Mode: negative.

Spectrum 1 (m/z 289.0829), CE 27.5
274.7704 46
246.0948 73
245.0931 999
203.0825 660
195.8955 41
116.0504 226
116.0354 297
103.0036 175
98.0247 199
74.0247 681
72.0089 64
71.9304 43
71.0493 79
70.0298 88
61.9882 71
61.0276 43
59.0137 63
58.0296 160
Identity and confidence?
Ion C14H13N2O5-, likely [M-H]- of C14H14N2O5; structure open. Estimated probability 0.98.
Possible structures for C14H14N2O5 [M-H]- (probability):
- Malonyltryptophan, O=C(O)CC(=O)NC(Cc1c[nH]c2ccccc12)C(=O)O 16%
- none of these 84%
Peak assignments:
- 245.0931: C13H13N2O3- (CO2 lost)
- 203.0825: C11H11N2O2- (C3H2O3 lost)
- 116.0504: C8H6N-
- 116.0354: C4H6NO3-
- 103.0036: C3H3O4-
- 98.0247: C4H4NO2-
- 74.0247: C2H4NO2-
- 72.0089: C2H2NO2-
- 70.0298: C3H4NO-
- 59.0137: C2H3O2-
- 58.0296: C2H4NO-

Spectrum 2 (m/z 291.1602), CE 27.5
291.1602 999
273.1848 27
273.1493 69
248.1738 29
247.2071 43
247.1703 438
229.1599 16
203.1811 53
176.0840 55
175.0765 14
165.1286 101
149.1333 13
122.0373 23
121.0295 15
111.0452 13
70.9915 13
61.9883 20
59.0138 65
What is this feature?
Ion C17H23O4-, likely [M-H]- of C17H24O4; structure open. Estimated probability 0.95.
Possible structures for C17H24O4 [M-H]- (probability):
- Latrunculeic Acid, CC(=CC(=O)O)CCC=CC(C)CCC1CC=CC(=O)O1 16%
- none of these 84%
Peak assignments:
- 291.1602: precursor
- 247.1703: C16H23O2- (CO2 lost)
- 203.1811: C15H23- (C2O4 lost)
- 176.0840: C11H12O2-•
- 165.1286: C11H17O-
- 59.0138: C2H3O2-

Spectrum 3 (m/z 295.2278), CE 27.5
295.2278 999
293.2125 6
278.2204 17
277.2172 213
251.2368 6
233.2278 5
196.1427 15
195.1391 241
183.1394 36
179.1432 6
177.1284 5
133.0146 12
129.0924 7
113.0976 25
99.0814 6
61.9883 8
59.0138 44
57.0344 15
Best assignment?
The ion is C18H31O3-. Likely class: Fatty Acyls. Estimated probability 1.00.
Peak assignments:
- 295.2278: precursor
- 277.2172: C18H29O2- (H2O lost)
- 195.1391: C12H19O2-
- 183.1394: C11H19O2-
- 113.0976: C7H13O-
- 59.0138: C2H3O2-
- 57.0344: C3H5O-

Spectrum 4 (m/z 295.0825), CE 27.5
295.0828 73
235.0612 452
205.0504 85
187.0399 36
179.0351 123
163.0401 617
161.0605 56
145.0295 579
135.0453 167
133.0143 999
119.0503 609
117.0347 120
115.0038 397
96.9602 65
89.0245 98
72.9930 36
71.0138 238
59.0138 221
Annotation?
The ion is C14H15O7-. Estimated probability 1.00.
Peak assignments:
- 295.0828: precursor
- 235.0612: C12H11O5- (C2H4O2 lost)
- 205.0504: C11H9O4- (C3H6O3 lost)
- 179.0351: C9H7O4-
- 163.0401: C9H7O3-
- 161.0605: C10H9O2-
- 145.0295: C9H5O2-
- 135.0453: C8H7O2-
- 133.0143: C4H5O5-
- 119.0503: C8H7O-
- 117.0347: C8H5O-
- 115.0038: C4H3O4-
- 89.0245: C3H5O3-
- 71.0138: C3H3O2-
- 59.0138: C2H3O2-

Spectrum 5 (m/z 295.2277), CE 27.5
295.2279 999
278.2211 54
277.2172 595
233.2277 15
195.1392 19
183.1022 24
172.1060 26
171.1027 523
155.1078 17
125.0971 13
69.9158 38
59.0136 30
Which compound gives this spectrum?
Lipid FA 18:2;O (C18H32O3, [M-H]-), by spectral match. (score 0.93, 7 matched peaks).
Peak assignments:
- 295.2279: precursor
- 233.2277: C17H29- (CH2O3 lost)
- 171.1027: C9H15O3-
- 125.0971: C8H13O-
- 59.0136: C2H3O2-

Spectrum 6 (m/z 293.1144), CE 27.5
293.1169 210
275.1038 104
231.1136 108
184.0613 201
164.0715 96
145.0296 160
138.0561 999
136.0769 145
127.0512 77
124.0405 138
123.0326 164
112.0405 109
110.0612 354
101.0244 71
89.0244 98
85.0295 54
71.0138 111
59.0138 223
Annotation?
Ion C14H17N2O5-, likely [M-H]- of C14H18N2O5; structure open. Estimated probability 0.92.
Peak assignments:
- 293.1169: precursor
- 275.1038: C14H15N2O4- (H2O lost)
- 184.0613: C8H10NO4-
- 164.0715: C9H10NO2-
- 145.0296: C9H5O2-
- 138.0561: C7H8NO2-
- 136.0769: C8H10NO-
- 127.0512: C5H7N2O2-
- 124.0405: C6H6NO2-
- 123.0326: C6H5NO2-•
- 112.0405: C5H6NO2-
- 110.0612: C6H8NO-
- 101.0244: C4H5O3-
- 89.0244: C3H5O3-
- 85.0295: C4H5O2-
- 71.0138: C3H3O2-
- 59.0138: C2H3O2-

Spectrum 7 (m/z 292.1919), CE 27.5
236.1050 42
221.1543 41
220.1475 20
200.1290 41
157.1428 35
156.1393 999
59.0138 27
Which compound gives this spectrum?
The ion is C17H26NO3-. Likely class: Phenols. Estimated probability 0.99.
Peak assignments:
- 200.1290: C10H18NO3- (C7H8 lost)
- 156.1393: C9H18NO-

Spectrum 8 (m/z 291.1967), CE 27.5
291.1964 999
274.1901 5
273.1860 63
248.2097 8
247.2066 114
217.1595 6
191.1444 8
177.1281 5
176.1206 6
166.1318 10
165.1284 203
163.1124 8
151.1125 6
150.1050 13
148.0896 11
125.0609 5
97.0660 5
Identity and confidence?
Ion C18H27O3-, likely [M-H]- of C18H28O3; structure open. Likely class: Fatty Acyls. Estimated probability 0.99.
Possible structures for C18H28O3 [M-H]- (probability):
- 8-[3-oxo-2-[(E)-pent-2-enyl]cyclopenten-1-yl]octanoic acid, CCC=CCC1=C(CCCCCCCC(=O)O)CCC1=O 28%
- 10-OPDA, CCC=CCC1C=CC(=O)C1CCCCCCCC(=O)O 12%
- CCCCC=CC1CCC(=O)C1CC=CCCCC(=O)O 4%
- none of these 56%
Peak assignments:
- 291.1964: precursor
- 273.1860: C18H25O2- (H2O lost)
- 247.2066: C17H27O- (CO2 lost)
- 165.1284: C11H17O-

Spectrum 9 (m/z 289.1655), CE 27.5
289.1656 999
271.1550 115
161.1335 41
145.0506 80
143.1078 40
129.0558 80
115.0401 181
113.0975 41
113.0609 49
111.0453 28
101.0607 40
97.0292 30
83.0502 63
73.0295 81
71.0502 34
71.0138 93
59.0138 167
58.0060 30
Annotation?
The ion is C14H25O6-. Estimated probability 1.00.
Peak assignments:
- 289.1656: precursor
- 161.1335: C12H17-
- 145.0506: C6H9O4-
- 143.1078: C8H15O2-
- 129.0558: C6H9O3-
- 115.0401: C5H7O3-
- 113.0975: C7H13O-
- 113.0609: C6H9O2-
- 111.0453: C6H7O2-
- 101.0607: C5H9O2-
- 97.0292: C5H5O2-
- 83.0502: C5H7O-
- 73.0295: C3H5O2-
- 71.0502: C4H7O-
- 71.0138: C3H3O2-
- 59.0138: C2H3O2-

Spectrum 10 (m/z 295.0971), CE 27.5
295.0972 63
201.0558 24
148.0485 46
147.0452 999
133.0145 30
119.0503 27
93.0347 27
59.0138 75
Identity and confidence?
The ion is C18H15O4-. Estimated probability 1.00.
Peak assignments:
- 295.0972: precursor
- 147.0452: C9H7O2-
- 59.0138: C2H3O2-

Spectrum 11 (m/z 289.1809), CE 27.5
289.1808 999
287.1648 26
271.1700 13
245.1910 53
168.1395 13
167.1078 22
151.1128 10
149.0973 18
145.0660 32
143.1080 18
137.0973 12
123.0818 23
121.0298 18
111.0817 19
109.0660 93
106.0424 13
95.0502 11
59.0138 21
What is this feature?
The ion is C18H25O3-. Estimated probability 1.00.
Peak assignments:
- 289.1808: precursor
- 245.1910: C17H25O- (CO2 lost)
- 167.1078: C10H15O2-
- 151.1128: C10H15O-
- 149.0973: C10H13O-
- 145.0660: C10H9O-
- 143.1080: C8H15O2-
- 137.0973: C9H13O-
- 123.0818: C8H11O-
- 121.0298: C7H5O2-
- 111.0817: C7H11O-
- 109.0660: C7H9O-
- 106.0424: C7H6O-•
- 95.0502: C6H7O-
- 59.0138: C2H3O2-

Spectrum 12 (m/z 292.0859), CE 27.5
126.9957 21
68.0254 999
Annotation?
Triadimefon, CC(C)(C)C(=O)C(Oc1ccc(Cl)cc1)n1cncn1; C14H16ClN3O2, [M-H]-. No standard was run. Likely class: Phenol ethers. Estimated probability 0.97.
Possible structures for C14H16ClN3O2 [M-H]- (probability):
- Triadimefon, CC(C)(C)C(=O)C(Oc1ccc(Cl)cc1)n1cncn1 97%
- none of these 3%

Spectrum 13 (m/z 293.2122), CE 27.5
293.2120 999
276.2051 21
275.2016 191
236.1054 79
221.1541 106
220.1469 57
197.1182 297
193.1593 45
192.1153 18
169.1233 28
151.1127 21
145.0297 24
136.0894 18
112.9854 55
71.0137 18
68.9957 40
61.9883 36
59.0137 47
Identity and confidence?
The ion is C18H29O3-. Likely class: Fatty Acyls. Estimated probability 1.00.
Peak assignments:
- 293.2120: precursor
- 275.2016: C18H27O2- (H2O lost)
- 220.1469: C14H20O2-•
- 197.1182: C11H17O3- (C7H12 lost)
- 169.1233: C10H17O2-
- 151.1127: C10H15O-
- 71.0137: C3H3O2-
- 59.0137: C2H3O2-

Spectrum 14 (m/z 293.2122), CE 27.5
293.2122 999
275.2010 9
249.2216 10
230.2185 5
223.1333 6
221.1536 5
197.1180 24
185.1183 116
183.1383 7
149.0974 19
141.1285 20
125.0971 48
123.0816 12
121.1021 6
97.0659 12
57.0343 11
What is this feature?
The ion is C18H29O3-. Likely class: Fatty Acyls. Estimated probability 1.00.
Peak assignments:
- 293.2122: precursor
- 197.1180: C11H17O3- (C7H12 lost)
- 185.1183: C10H17O3-
- 149.0974: C10H13O-
- 141.1285: C9H17O-
- 125.0971: C8H13O-
- 123.0816: C8H11O-
- 121.1021: C9H13-
- 97.0659: C6H9O-
- 57.0343: C3H5O-

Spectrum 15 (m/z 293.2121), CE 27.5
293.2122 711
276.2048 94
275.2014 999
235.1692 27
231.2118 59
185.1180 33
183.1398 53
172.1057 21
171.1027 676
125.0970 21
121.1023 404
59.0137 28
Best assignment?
[M-H]- of FA 18:3;O, C18H30O3; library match, given at the level the spectrum supports. (fatty acid). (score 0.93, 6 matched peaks).
Peak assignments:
- 293.2122: precursor
- 231.2118: C17H27- (CH2O3 lost)
- 185.1180: C10H17O3-
- 171.1027: C9H15O3-
- 121.1023: C9H13-
- 59.0137: C2H3O2-

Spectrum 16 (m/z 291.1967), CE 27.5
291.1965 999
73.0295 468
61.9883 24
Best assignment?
Ion C18H27O3-, likely [M-H]- of C18H28O3; structure open. Estimated probability 0.99.
Peak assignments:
- 291.1965: precursor
- 73.0295: C3H5O2-

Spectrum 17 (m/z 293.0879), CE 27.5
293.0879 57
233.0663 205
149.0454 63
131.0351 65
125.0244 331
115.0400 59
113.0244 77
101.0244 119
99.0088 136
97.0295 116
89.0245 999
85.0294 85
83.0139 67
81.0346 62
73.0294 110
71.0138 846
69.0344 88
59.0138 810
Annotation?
The ion is C11H17O9-. Likely class: Organooxygen compounds. Estimated probability 0.94.
Peak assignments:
- 293.0879: precursor
- 149.0454: C5H9O5-
- 131.0351: C5H7O4-
- 125.0244: C6H5O3-
- 115.0400: C5H7O3-
- 113.0244: C5H5O3-
- 101.0244: C4H5O3-
- 99.0088: C4H3O3-
- 97.0295: C5H5O2-
- 89.0245: C3H5O3-
- 85.0294: C4H5O2-
- 83.0139: C4H3O2-
- 81.0346: C5H5O-
- 73.0294: C3H5O2-
- 71.0138: C3H3O2-
- 69.0344: C4H5O-
- 59.0138: C2H3O2-

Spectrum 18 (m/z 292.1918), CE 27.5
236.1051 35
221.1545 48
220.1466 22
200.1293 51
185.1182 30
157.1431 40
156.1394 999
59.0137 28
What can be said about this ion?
The ion is C17H26NO3-. Likely class: Phenols. Estimated probability 0.99.
Peak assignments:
- 221.1545: C14H21O2- (C3H5NO lost)
- 200.1293: C10H18NO3- (C7H8 lost)
- 156.1394: C9H18NO-

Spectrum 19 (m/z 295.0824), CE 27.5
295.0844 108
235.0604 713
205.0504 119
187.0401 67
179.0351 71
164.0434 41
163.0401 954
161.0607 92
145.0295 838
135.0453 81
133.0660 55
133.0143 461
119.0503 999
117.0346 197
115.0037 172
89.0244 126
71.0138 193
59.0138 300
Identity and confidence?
Formula only (level 4): ion C14H15O7-; adduct uncertain.
Peak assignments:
- 295.0844: precursor
- 205.0504: C11H9O4- (C3H6O3 lost)
- 187.0401: C11H7O3-
- 179.0351: C9H7O4-
- 163.0401: C9H7O3-
- 161.0607: C10H9O2-
- 145.0295: C9H5O2-
- 135.0453: C8H7O2-
- 133.0660: C9H9O-
- 133.0143: C4H5O5-
- 119.0503: C8H7O-
- 117.0346: C8H5O-
- 115.0037: C4H3O4-
- 89.0244: C3H5O3-
- 71.0138: C3H3O2-
- 59.0138: C2H3O2-

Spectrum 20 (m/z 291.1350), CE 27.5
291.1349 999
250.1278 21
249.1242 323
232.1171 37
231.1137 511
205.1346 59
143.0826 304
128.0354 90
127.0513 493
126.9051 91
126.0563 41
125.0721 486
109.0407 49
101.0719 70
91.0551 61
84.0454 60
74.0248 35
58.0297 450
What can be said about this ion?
The ion is C15H19N2O4-. Likely class: Carboxylic acids and derivatives. Estimated probability 1.00.
Peak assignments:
- 291.1349: precursor
- 231.1137: C13H15N2O2- (C2H4O2 lost)
- 205.1346: C12H17N2O- (C3H2O3 lost)
- 143.0826: C6H11N2O2-
- 128.0354: C5H6NO3-
- 127.0513: C5H7N2O2-
- 126.0563: C6H8NO2-
- 125.0721: C6H9N2O-
- 109.0407: C5H5N2O-
- 101.0719: C4H9N2O-
- 91.0551: C7H7-
- 84.0454: C4H6NO-
- 74.0248: C2H4NO2-
- 58.0297: C2H4NO-

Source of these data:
Species named by the depositors: Sedum alfredii
Acquired on: Q Exactive
Title: Reference metabolome of Sedum alfredii, several tissues, redundant spectra removed
